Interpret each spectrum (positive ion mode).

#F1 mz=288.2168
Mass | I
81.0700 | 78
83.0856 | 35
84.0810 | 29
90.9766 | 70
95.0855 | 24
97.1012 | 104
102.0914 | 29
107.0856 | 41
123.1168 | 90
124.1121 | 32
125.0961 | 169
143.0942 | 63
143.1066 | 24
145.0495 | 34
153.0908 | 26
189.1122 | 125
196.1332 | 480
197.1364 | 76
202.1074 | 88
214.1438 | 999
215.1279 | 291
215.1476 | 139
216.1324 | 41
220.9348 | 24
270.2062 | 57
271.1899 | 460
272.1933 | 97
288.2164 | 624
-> Ion formula C15H30NO4+; adduct and structure open. Eluted at 4.3 min.
Fragment ions: 81.0700 C6H9+; 97.1012 C7H13+; 107.0856 C8H11+; 125.0961 C8H13O+; 189.1122 C9H17O4+ loss of C6H13N; 202.1074 C9H16NO4+ loss of C6H14; 214.1438 C11H20NO3+ loss of C4H10O; 215.1279 C11H19O4+ loss of C4H11N; 270.2062 C15H28NO3+ loss of H2O; 271.1899 C15H27O4+ loss of NH3; 288.2164 precursor

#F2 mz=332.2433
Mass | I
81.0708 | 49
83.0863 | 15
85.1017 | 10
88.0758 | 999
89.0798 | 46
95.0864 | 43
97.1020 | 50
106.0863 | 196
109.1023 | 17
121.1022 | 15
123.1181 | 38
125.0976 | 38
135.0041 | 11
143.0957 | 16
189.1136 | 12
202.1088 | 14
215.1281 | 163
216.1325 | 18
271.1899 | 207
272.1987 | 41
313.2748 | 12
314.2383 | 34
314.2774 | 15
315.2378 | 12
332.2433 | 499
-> Likely formula C17H33NO5 ([M+H]+, ion C17H34NO5+). Eluted at 4.3 min.
Structure candidates for C17H33NO5 [M+H]+, most likely first: O=C(O)CCCCCCCCCCCC(=O)OCCNCCO (in silico) 0.21; other 0.79
Fragment ions: 81.0708 C6H9+; 88.0758 C4H10NO+; 95.0864 C7H11+; 97.1020 C7H13+; 106.0863 C4H12NO2+; 215.1281 C11H19O4+; 271.1899 C15H27O4+ loss of C2H7NO; 332.2433 precursor

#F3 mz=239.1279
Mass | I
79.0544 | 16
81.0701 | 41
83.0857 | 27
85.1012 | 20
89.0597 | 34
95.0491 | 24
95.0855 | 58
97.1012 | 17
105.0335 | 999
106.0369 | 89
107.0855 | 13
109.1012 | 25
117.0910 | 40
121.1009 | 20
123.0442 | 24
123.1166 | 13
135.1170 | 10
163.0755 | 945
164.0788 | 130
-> Likely formula C13H18O4 ([M+H]+, ion C13H19O4+). Likely class: Benzene and substituted derivatives. Eluted at 4.3 min.
Fragment ions: 81.0701 C6H9+; 95.0855 C7H11+; 105.0335 C7H5O+; 117.0910 C6H13O2+; 163.0755 C10H11O2+ loss of C3H8O2

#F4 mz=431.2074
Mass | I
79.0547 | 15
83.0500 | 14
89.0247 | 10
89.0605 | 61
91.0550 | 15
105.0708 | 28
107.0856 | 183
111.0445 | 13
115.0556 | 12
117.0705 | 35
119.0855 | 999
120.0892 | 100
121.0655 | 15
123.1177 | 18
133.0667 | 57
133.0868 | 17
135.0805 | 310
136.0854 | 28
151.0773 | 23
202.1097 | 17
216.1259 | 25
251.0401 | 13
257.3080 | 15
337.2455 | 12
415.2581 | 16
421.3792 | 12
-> Ion formula C24H31O7+; adduct and structure open. Eluted at 4.3 min.
Fragment ions: 107.0856 C8H11+; 119.0855 C9H11+; 135.0805 C9H11O+

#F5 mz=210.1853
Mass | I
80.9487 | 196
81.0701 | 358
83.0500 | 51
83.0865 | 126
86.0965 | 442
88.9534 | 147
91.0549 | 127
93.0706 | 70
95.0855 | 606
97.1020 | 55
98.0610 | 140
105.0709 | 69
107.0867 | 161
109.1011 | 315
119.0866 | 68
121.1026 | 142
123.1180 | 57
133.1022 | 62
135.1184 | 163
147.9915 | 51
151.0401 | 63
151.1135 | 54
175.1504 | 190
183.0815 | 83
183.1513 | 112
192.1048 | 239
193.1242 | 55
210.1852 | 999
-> Ion formula C13H24NO+; adduct and structure open. Eluted at 4.3 min.
Structure candidates for C13H23NO [M+H]+, most likely first: Labienoxime, C=CC(C)=CCC(C)(C)C(=NO)C(C)C 0.07; SW-B, CCCCC(C)C=C(C)C=C(C)C(N)=O 0.04; other 0.89
Fragment ions: 81.0701 C6H9+; 83.0500 C5H7O+; 83.0865 C6H11+; 86.0965 C5H12N+; 91.0549 C7H7+; 93.0706 C7H9+; 95.0855 C7H11+; 97.1020 C7H13+; 98.0610 C5H8NO+; 105.0709 C8H9+; 109.1011 C8H13+; 133.1022 C10H13+ loss of C3H11NO; 210.1852 precursor

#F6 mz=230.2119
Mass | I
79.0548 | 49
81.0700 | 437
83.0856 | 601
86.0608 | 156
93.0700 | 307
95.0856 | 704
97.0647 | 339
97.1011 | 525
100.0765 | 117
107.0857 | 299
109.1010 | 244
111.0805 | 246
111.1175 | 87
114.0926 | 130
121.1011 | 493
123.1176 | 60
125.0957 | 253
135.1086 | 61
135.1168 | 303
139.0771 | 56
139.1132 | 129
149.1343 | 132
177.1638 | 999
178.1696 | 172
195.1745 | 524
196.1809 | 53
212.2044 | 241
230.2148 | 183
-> Likely formula C13H27NO2 ([M+H]+, ion C13H28NO2+). Likely class: Fatty Acyls. Eluted at 4.3 min.
Structure candidates for C13H27NO2 [M+H]+, most likely first: NC(=O)CCCCCCCCCCCCO (in silico) 0.07; 13-amino-tridecanoic acid, NCCCCCCCCCCCCC(=O)O 0.05; 12-aminotridecanoic acid, CC(N)CCCCCCCCCCC(=O)O 0.05; other 0.83
Fragment ions: 79.0548 C6H7+; 81.0700 C6H9+; 83.0856 C6H11+; 86.0608 C4H8NO+; 93.0700 C7H9+; 95.0856 C7H11+; 97.0647 C6H9O+; 97.1011 C7H13+; 100.0765 C5H10NO+; 107.0857 C8H11+; 109.1010 C8H13+; 111.0805 C7H11O+; 111.1175 C8H15+; 125.0957 C8H13O+; 177.1638 C13H21+ loss of 2 H2O + NH3; 195.1745 C13H23O+ loss of H2O + NH3

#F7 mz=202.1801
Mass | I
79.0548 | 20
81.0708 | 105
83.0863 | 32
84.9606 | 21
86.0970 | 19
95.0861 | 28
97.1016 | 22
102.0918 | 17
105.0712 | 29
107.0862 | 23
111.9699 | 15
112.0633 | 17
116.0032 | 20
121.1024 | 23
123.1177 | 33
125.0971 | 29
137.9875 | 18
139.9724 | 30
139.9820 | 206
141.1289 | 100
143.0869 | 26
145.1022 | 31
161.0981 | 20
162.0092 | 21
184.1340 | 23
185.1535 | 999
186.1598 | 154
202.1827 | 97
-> Ion formula C11H24NO2+; adduct and structure open. Eluted at 4.2 min.
Fragment ions: 81.0708 C6H9+; 185.1535 C11H21O2+ loss of NH3

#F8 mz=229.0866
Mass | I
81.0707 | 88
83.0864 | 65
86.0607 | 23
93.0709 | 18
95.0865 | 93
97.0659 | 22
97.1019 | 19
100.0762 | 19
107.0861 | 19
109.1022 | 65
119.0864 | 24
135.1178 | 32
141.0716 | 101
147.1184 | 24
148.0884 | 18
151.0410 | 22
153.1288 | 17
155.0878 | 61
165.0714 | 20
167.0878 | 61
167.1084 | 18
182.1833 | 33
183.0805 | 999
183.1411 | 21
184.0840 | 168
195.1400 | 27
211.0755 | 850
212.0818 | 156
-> Likely formula C14H12O3 ([M+H]+, ion C14H13O3+). Eluted at 4.2 min.
Fragment ions: 81.0707 C6H9+; 183.0805 C13H11O+ loss of CH2O2; 211.0755 C14H11O2+ loss of H2O

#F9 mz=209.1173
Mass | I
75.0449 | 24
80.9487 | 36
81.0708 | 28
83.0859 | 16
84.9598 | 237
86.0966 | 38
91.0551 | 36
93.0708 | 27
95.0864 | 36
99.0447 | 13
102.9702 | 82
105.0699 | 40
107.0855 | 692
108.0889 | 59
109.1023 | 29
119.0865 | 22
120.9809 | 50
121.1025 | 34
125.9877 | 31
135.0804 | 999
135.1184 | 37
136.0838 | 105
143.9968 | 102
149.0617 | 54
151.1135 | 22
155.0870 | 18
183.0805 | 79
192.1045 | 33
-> Ion formula C12H17O3+; adduct and structure open. Eluted at 4.1 min.
Fragment ions: 107.0855 C8H11+; 135.0804 C9H11O+ loss of C3H6O2

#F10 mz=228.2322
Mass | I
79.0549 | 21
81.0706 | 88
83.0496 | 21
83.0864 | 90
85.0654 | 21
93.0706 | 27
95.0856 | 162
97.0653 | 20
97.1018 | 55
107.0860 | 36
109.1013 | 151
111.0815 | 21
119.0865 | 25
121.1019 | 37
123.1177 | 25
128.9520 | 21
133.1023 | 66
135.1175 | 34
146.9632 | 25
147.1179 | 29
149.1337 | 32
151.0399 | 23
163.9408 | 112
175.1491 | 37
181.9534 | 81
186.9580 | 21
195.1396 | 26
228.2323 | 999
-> Ion formula C14H30NO+; adduct and structure open. Eluted at 4.1 min.
Fragment ions: 79.0549 C6H7+; 81.0706 C6H9+; 83.0496 C5H7O+; 83.0864 C6H11+; 85.0654 C5H9O+; 93.0706 C7H9+; 95.0856 C7H11+; 97.0653 C6H9O+; 97.1018 C7H13+; 107.0860 C8H11+; 109.1013 C8H13+; 228.2323 precursor

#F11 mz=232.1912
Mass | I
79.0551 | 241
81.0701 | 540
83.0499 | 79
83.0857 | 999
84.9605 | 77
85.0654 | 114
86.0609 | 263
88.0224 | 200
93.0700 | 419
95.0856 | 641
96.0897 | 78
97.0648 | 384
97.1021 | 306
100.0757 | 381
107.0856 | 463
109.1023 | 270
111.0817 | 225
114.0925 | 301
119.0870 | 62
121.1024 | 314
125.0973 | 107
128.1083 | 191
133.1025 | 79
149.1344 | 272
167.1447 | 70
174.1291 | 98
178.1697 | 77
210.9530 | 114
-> Ion formula C12H26NO3+; adduct and structure open. Eluted at 4.3 min.
Fragment ions: 79.0551 C6H7+; 81.0701 C6H9+; 83.0499 C5H7O+; 83.0857 C6H11+; 85.0654 C5H9O+; 86.0609 C4H8NO+; 93.0700 C7H9+; 95.0856 C7H11+; 97.0648 C6H9O+; 97.1021 C7H13+; 100.0757 C5H10NO+; 107.0856 C8H11+

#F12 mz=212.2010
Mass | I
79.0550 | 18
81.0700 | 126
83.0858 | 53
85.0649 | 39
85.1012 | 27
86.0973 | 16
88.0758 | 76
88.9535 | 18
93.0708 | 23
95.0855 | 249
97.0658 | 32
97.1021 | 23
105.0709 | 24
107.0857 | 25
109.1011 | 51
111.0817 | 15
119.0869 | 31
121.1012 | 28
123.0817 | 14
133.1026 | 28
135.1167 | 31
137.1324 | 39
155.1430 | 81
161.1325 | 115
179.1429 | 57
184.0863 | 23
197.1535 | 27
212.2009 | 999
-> Ion formula C13H26NO+; adduct and structure open. Eluted at 4.2 min.
Fragment ions: 79.0550 C6H7+; 81.0700 C6H9+; 83.0858 C6H11+; 85.0649 C5H9O+; 85.1012 C6H13+; 86.0973 C5H12N+; 88.0758 C4H10NO+; 93.0708 C7H9+; 95.0855 C7H11+; 97.0658 C6H9O+; 97.1021 C7H13+; 105.0709 C8H9+; 107.0857 C8H11+; 109.1011 C8H13+; 137.1324 C10H17+ loss of C3H9NO; 155.1430 C10H19O+ loss of C3H7N; 212.2009 precursor

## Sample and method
Organisms in the study include: Homo sapiens, Propionibacterium acnes
Instrument: Q Exactive
Preparation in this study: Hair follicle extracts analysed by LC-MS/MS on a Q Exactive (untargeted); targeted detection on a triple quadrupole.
Data set: hair follicles propimycin detection
Tags: skin, hair follicles, antibiotics, propimycin, cyclic peptide
